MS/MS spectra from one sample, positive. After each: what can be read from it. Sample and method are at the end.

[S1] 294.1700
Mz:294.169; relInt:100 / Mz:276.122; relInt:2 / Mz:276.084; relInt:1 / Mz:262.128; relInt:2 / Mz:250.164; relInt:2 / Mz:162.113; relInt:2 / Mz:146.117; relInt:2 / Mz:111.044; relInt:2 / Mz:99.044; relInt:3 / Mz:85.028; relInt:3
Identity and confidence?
The ion is C16H24NO4+. tR 0.7 min.

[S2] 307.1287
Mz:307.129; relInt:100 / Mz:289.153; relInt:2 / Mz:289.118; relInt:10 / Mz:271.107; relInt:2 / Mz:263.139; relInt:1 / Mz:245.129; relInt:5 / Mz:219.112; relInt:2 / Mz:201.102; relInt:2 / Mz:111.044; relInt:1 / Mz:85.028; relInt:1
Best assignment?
The ion is C15H19N2O5+. tR 0.7 min.

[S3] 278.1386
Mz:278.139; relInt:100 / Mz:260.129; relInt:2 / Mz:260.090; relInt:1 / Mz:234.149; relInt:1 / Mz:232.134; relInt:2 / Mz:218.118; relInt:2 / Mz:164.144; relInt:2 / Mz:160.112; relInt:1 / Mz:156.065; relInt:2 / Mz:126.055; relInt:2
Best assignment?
The ion is C15H20NO4+. tR 0.7 min.
Ranked candidates for C15H19NO4 [M+H]+: Pinthunamide, CC(=CC(=O)CC12C(=O)OC3(C)CCC1CC32)C(N)=O, p=17%; none of these, p=83%

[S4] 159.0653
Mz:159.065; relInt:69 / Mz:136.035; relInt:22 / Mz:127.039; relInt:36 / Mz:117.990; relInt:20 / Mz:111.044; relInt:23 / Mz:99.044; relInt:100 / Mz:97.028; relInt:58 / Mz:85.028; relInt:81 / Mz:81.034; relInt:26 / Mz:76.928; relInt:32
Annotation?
The ion is C7H11O4+. tR 0.7 min.

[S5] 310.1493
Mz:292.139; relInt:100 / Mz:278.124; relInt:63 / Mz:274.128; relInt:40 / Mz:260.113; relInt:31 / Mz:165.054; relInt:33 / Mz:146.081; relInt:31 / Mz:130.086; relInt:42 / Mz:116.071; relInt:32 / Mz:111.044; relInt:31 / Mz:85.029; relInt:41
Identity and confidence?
Unassigned. tR 0.9 min.

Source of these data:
Source given for the study: environmental samples
Mass spectrometer: Q Exactive
Preparation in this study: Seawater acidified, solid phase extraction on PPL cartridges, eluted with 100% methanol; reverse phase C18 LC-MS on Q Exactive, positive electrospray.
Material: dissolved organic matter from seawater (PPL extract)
Extract: solid phase extraction (PPL), methanol
Method: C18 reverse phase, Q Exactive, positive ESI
Dataset: Lab ETNP 2017 and 2018
Tags: DOM, marine metabolomes
Repository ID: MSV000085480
